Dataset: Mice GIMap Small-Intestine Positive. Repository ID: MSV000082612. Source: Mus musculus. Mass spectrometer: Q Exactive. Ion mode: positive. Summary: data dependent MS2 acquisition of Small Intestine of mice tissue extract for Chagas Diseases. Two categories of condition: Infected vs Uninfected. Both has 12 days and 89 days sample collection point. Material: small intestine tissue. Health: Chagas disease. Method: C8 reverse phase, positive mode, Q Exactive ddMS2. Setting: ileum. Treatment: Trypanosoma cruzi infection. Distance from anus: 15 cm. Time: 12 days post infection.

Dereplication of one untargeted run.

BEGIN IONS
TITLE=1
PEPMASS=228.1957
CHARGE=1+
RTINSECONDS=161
55.055 343 C4H7+
67.054 513 C5H7+
69.070 209 C5H9+
79.054 68 C6H7+
81.070 519 C6H9+
83.085 331 C6H11+
85.065 58 C5H9O+
91.054 55 C7H7+
93.070 115 C7H9+
95.086 999 C7H11+
97.065 68 C6H9O+
97.101 208 C7H13+
105.070 52 C8H9+
107.086 61 C8H11+
109.101 518 C8H13+
111.080 71 C7H11O+
119.086 113 C9H11+
123.117 59 C9H15+
133.101 132 C10H13+ (loss of C3H13NO2)
135.117 44 C10H15+ (loss of C3H11NO2)
137.096 54
147.117 67 C11H15+ (loss of C2H11NO2)
149.132 46 C11H17+ (loss of C2H9NO2)
151.148 66 C11H19+ (loss of C2H7NO2)
175.148 456 C13H19+ (loss of 2 H2O + NH3)
193.159 259 C13H21O+ (loss of H2O + NH3)
211.169 94 C13H23O2+ (loss of NH3)
228.196 135 C13H26NO2+ (precursor)
END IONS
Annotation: Composition C13H26NO2+; not identified further. Confidence 1.00.

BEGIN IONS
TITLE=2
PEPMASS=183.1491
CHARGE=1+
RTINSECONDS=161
55.055 74 C4H7+
56.942 111
57.070 346 C4H9+
72.081 999 C4H10N+
72.937 148
83.049 99 C5H7O+
84.044 20
84.081 29
90.948 48
97.969 27
100.076 633 C5H10NO+ (loss of C5H9N)
113.964 476
130.967 25
131.974 34
141.959 135
154.990 41
156.138 46 C9H18NO+ (loss of HCN)
159.969 30
END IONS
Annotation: Composition C10H19N2O+; not identified further. Confidence 1.00.

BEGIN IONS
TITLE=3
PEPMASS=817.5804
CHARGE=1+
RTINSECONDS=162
67.054 41 C5H7+
79.054 44 C6H7+
81.070 89 C6H9+
91.054 45 C7H7+
93.070 76 C7H9+
95.085 88 C7H11+
105.070 110 C8H9+
107.085 99 C8H11+
109.101 41 C8H13+
119.085 104 C9H11+
121.101 51 C9H13+
131.085 65 C10H11+
133.101 82 C10H13+
145.101 124 C11H13+
147.117 72 C11H15+
157.101 61 C12H13+
159.117 102 C12H15+
161.132 43 C12H17+
171.117 53 C13H15+
185.132 63 C14H17+
199.148 81 C15H19+
213.164 105 C16H21+
227.179 52 C17H23+
239.179 45 C18H23+
245.153 53 C16H21O2+
337.252 58 C24H33O+
355.263 999 C24H35O2+
373.273 596 C24H37O3+
END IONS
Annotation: Composition C48H81O10+; not identified further. Confidence 1.00.
Ranked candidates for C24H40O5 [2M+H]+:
  cholic acid, CC(CCC(=O)O)C1CCC2C3C(O)CC4CC(O)CCC4(C)C3CC(O)C12C (30%)
  none of these (70%)

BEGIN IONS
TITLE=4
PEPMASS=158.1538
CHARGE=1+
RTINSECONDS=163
56.050 63 C3H6N+
57.070 149 C4H9+
67.054 10
69.070 40 C5H9+ (loss of C4H11NO)
70.065 96 C4H8N+ (loss of C5H12O)
74.024 12
84.044 45
84.081 44 C5H10N+ (loss of C4H10O)
86.096 68 C5H12N+ (loss of C4H8O)
95.049 13
98.060 40
102.055 41
102.091 449 C5H12NO+ (loss of C4H8)
112.076 183
112.112 261 C7H14N+ (loss of C2H6O)
113.060 12
116.071 20
116.107 13
130.065 9
130.086 14
130.123 13
140.071 28
158.154 999 C9H20NO+ (precursor)
END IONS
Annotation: Ion C9H20NO+, likely [M+H]+ of C9H19NO; structure open. Confidence 0.99.
Ranked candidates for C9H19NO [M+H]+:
  N,N-dibutylformamide, CCCCN(C=O)CCCC (12%)
  N-(2-methylpropyl)pentanamide, CCCCC(=O)NCC(C)C (4%)
  none of these (84%)

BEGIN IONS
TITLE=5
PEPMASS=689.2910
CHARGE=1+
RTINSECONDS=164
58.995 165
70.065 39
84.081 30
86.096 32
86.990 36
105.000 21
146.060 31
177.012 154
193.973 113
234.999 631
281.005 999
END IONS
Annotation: Unassigned.

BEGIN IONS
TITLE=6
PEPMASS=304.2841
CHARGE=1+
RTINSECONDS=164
56.050 102 C3H6N+
57.070 90 C4H9+
58.065 60 C3H8N+
60.045 20 C2H6NO+
68.050 9
69.034 23 C4H5O+
69.070 7
71.086 48 C5H11+
74.060 113 C3H8NO+
85.101 23 C6H13+
86.060 15 C4H8NO+
88.076 247 C4H10NO+
104.071 7
113.060 192 C6H9O2+
118.086 54 C5H12NO2+
122.081 92 C4H12NO3+
256.263 282 C16H34NO+ (loss of CH4O2)
286.274 14 C17H36NO2+ (loss of H2O)
287.204 6
304.284 999 C17H38NO3+ (precursor)
END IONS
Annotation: Composition C17H38NO3+; not identified further. Confidence 0.99.

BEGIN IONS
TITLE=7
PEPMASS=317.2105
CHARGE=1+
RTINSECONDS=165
55.018 144 C3H3O+
55.055 216 C4H7+
67.054 439 C5H7+
79.054 225 C6H7+
81.070 305 C6H9+
91.054 343 C7H7+
93.070 174 C7H9+
105.070 310 C8H9+
109.101 146 C8H13+
117.070 347 C9H9+
119.085 151 C9H11+
121.065 162 C8H9O+
129.070 257 C10H9+
131.085 287 C10H11+
133.065 269 C9H9O+
141.070 154 C11H9+
143.085 173 C11H11+
145.065 331 C10H9O+
145.101 142 C11H13+
147.080 141 C10H11O+
155.085 217 C12H11+
159.080 547 C11H11O+
169.101 235 C13H13+
183.117 138 C14H15+
215.143 623 C15H19O+
281.190 338 C20H25O+ (loss of 2 H2O)
299.200 999 C20H27O2+ (loss of H2O)
317.211 573 C20H29O3+ (precursor)
END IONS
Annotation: Composition C20H29O3+; not identified further. Confidence 1.00.

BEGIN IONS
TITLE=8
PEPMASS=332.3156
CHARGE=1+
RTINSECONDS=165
57.070 96 C4H9+
67.054 9
70.065 139 C4H8N+
71.086 32 C5H11+
81.070 8
85.029 28 C4H5O2+
85.101 15
88.076 255 C4H10NO+
95.085 10
102.091 98 C5H12NO+
113.060 19 C6H9O2+
114.072 30
126.022 9
150.113 28 C6H16NO3+
270.279 394 C17H36NO+ (loss of C2H6O2)
296.277 21
314.050 10
314.085 122
314.305 33 C19H40NO2+ (loss of H2O)
332.317 999 C19H42NO3+ (precursor)
END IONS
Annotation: Composition C19H42NO3+; not identified further. Confidence 0.99.

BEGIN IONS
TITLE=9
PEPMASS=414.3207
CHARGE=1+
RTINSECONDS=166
55.055 39
57.034 23
60.081 111 C3H10N+
62.060 25
67.054 54 C5H7+
69.070 47 C5H9+
72.081 21
81.070 72 C6H9+
83.085 29
84.081 23
85.028 999 C4H5O2+
95.085 77 C7H11+
109.101 34
144.102 39
145.050 36
414.321 696 C23H44NO5+ (precursor)
END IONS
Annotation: Fragments are those of a acylcarnitine. Mass fits CAR 16:1;O, C23H43NO5, as [M+H]+.

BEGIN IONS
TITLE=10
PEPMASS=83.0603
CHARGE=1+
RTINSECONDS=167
55.055 100
56.050 101 C3H6N+ (loss of HCN)
83.060 999 C4H7N2+ (precursor)
END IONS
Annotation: Ion C4H7N2+, likely [M+H]+ of C4H6N2; structure open. Confidence 0.93.
Ranked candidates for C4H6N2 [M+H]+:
  Fomepizole, Cc1cn[nH]c1 (31%)
  4-methylimidazole, Cc1cnc[nH]1 (5%)
  N-methylpyrazole, Cn1cccn1 (4%)
  5-methyl-1H-pyrazole, Cc1ccn[nH]1 (3%)
  1-Methylimidazole, Cn1ccnc1 (3%)
  none of these (54%)

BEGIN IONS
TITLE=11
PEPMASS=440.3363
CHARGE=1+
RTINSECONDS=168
55.055 24
57.034 21
60.081 125 C3H10N+
67.054 68 C5H7+
69.070 35
79.054 22
81.070 65 C6H9+
85.028 999 C4H5O2+
93.070 24
95.085 57 C7H11+
109.101 23
144.102 39
145.049 25
440.337 712 C25H46NO5+ (precursor)
END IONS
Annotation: Lipid: CAR 18:2;O (C25H45NO5, [M+H]+).

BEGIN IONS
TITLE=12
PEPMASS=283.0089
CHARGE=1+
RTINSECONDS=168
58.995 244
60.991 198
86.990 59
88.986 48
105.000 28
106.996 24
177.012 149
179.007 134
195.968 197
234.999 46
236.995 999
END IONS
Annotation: Not annotated.

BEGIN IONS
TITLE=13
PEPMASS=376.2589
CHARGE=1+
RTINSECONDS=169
57.070 319 C4H9+
125.071 39 C6H9N2O+
126.055 36 C6H8NO2+
191.118 9
208.144 18 C11H18N3O+
209.128 99 C11H17N2O2+
210.112 12
218.129 36 C12H16N3O+
219.113 22 C12H15N2O2+
260.152 8
275.175 68 C16H23N2O2+
292.202 81 C16H26N3O2+ (loss of C5H8O)
293.186 71 C16H25N2O3+ (loss of C5H9N)
302.186 162 C17H24N3O2+ (loss of C4H10O)
358.247 12
376.259 999 C21H34N3O3+ (precursor)
END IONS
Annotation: Composition C21H34N3O3+; not identified further. Confidence 0.97.

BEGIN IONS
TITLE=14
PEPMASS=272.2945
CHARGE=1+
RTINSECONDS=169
53.002 7
55.055 6
57.070 169 C4H9+
58.065 6
62.060 168 C2H8NO+
69.070 7 C5H9+
71.086 79 C5H11+
85.101 39 C6H13+
254.248 6
254.284 18 C17H36N+ (loss of H2O)
272.295 999 C17H38NO+ (precursor)
END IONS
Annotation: Ion C17H38NO+, likely [M+H]+ of C17H37NO; structure open. Confidence 0.99.
Ranked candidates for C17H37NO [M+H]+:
  CCCCCCCCCCCCCC(C)NCCO (in silico) (12%)
  2-pentadecoxyethanamine, CCCCCCCCCCCCCCCOCCN (10%)
  none of these (78%)

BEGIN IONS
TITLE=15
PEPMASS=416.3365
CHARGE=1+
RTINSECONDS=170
55.055 22
60.081 102 C3H10N+
69.070 28
85.028 999 C4H5O2+
103.039 24
119.086 25
144.102 32
145.050 29
416.337 619 C23H46NO5+ (precursor)
END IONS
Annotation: Lipid: CAR 16:0;O (C23H45NO5, [M+H]+). Only the carbons, unsaturation and extra oxygens of the chain are known.

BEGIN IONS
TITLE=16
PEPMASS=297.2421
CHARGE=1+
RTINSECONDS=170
55.055 266 C4H7+
57.070 203 C4H9+
67.054 662 C5H7+
69.070 302 C5H9+
71.086 480 C5H11+
79.054 217 C6H7+
81.070 783 C6H9+
83.085 171 C6H11+
85.101 213 C6H13+
91.054 166 C7H7+
93.070 294 C7H9+
95.085 599 C7H11+
97.101 160 C7H13+
99.080 231 C6H11O+
107.085 199 C8H11+
109.101 272 C8H13+
113.096 171 C7H13O+
121.101 219 C9H13+
123.117 132 C9H15+
133.101 128 C10H13+
135.117 145 C10H15+
147.117 189 C11H15+
149.133 116 C11H17+
163.148 108 C12H19+
243.210 134 C18H27+ (loss of 3 H2O)
261.221 248 C18H29O+ (loss of 2 H2O)
279.232 999 C18H31O2+ (loss of H2O)
297.246 110 C18H33O3+ (precursor)
END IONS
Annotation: Composition C18H33O3+; not identified further. Confidence 1.00.

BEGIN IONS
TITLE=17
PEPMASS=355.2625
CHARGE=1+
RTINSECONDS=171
55.055 56 C4H7+
67.054 58 C5H7+
79.054 59 C6H7+
81.070 117 C6H9+
91.054 59 C7H7+
93.070 101 C7H9+
95.085 111 C7H11+
105.070 147 C8H9+
107.085 127 C8H11+
109.101 55 C8H13+
119.085 132 C9H11+
121.101 55 C9H13+
131.086 71 C10H11+
133.101 105 C10H13+
143.085 48 C11H11+
145.101 138 C11H13+
147.117 85 C11H15+
157.101 71 C12H13+
159.117 115 C12H15+
171.117 57 C13H15+
185.132 64 C14H17+
199.148 71 C15H19+
213.164 96 C16H21+
227.179 49 C17H23+
239.179 59 C18H23+
245.153 52 C16H21O2+
337.252 52 C24H33O+ (loss of H2O)
355.263 999 C24H35O2+ (precursor)
END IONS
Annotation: Composition C24H35O2+; not identified further. Confidence 1.00.

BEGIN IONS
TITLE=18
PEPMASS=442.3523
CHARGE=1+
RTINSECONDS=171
55.055 30
57.034 21
60.081 112 C3H10N+
67.054 31
69.070 33
81.070 38
83.085 21
85.028 999 C4H5O2+
95.085 47 C7H11+
144.102 36
145.050 25
442.352 617 C25H48NO5+ (precursor)
END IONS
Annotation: Fragments are those of a acylcarnitine. Mass fits CAR 18:1;O, C25H47NO5, as [M+H]+.

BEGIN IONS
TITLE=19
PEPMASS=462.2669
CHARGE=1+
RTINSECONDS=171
81.070 173 C6H9+
91.054 119 C7H7+
93.070 155 C7H9+
95.085 153 C7H11+
105.070 235 C8H9+
107.085 170 C8H11+
119.085 185 C9H11+
126.022 999 C2H8NO3S+
131.085 142 C10H11+
133.101 160 C10H13+
143.085 115 C11H11+
145.101 182 C11H13+
147.117 109 C11H15+
157.101 188 C12H13+
159.117 220 C12H15+
161.132 95 C12H17+
171.117 123 C13H15+
183.117 110 C14H15+
185.132 146 C14H17+
199.148 179 C15H19+
208.064 167 C7H14NO4S+
209.132 228 C16H17+
213.164 155 C16H21+
227.143 171
227.179 111 C17H23+
319.242 264 C24H31+
337.252 612 C24H33O+
462.267 911 C26H40NO4S+ (precursor)
END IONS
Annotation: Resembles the [M+H-2H2O]+ spectrum of Taurocholic acid (CC(CCC(=O)NCCS(=O)(=O)O)C1CCC2C3C(O)CC4CC(O)CCC4(C)C3CC(O)C12C, m/z 480.2778); the precursor differs by -H2O. (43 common, 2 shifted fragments) That gives C26H40NO4S+.

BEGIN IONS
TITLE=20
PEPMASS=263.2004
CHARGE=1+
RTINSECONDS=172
55.055 272 C4H7+
67.054 322 C5H7+
69.070 169 C5H9+
79.054 589 C6H7+
81.070 420 C6H9+
91.054 722 C7H7+
93.070 850 C7H9+
95.085 192 C7H11+
105.070 736 C8H9+
107.085 314 C8H11+
117.070 177 C9H9+
119.085 726 C9H11+
121.101 222 C9H13+
129.070 128 C10H9+
131.085 231 C10H11+
133.101 555 C10H13+
135.117 124 C10H15+
147.117 326 C11H15+
149.132 121 C11H17+
161.096 236 C11H13O+
161.132 231 C12H17+
175.112 214 C12H15O+ (loss of C5H12O)
179.106 168 C11H15O2+ (loss of C6H12)
193.122 214 C12H17O2+ (loss of C5H10)
203.179 160 C15H23+ (loss of C2H4O2)
207.138 113 C13H19O2+ (loss of C4H8)
245.190 225 C17H25O+ (loss of H2O)
263.200 999 C17H27O2+ (precursor)
END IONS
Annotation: Composition C17H27O2+; not identified further. Confidence 1.00.

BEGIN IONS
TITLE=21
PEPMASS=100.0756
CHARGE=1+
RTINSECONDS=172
53.039 13
55.018 68 C3H3O+ (loss of C2H7N)
55.055 383 C4H7+ (loss of CH3NO)
56.050 95 C3H6N+ (loss of C2H4O)
57.070 188 C4H9+ (loss of HNCO)
58.029 13
58.065 16 C3H8N+ (loss of C2H2O)
72.044 56 C3H6NO+ (loss of C2H4)
72.081 82 C4H10N+ (loss of CO)
82.029 37
82.065 65 C5H8N+ (loss of H2O)
83.013 120
83.024 18
83.049 198 C5H7O+ (loss of NH3)
83.086 24
100.076 999 C5H10NO+ (precursor)
END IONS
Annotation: Composition C5H10NO+; not identified further. Confidence 1.00.

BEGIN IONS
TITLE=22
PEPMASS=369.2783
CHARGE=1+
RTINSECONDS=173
55.055 127 C4H7+
67.054 92 C5H7+
79.054 98 C6H7+
81.070 220 C6H9+
91.054 90 C7H7+
93.070 139 C7H9+
95.086 189 C7H11+
105.070 202 C8H9+
107.086 162 C8H11+
109.101 95 C8H13+
115.075 84 C6H11O2+
119.086 170 C9H11+
121.101 85 C9H13+
131.086 95 C10H11+
133.101 156 C10H13+
135.117 74 C10H15+
145.101 144 C11H13+
147.117 140 C11H15+
157.101 97 C12H13+
159.117 145 C12H15+
161.132 88 C12H17+
185.133 81 C14H17+
199.148 102 C15H19+
213.164 133 C16H21+
227.143 72 C16H19O+
319.242 87 C24H31+ (loss of CH6O2)
337.252 111 C24H33O+ (loss of CH4O)
369.279 999 C25H37O2+ (precursor)
END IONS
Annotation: Composition C25H37O2+; not identified further. Confidence 0.99.
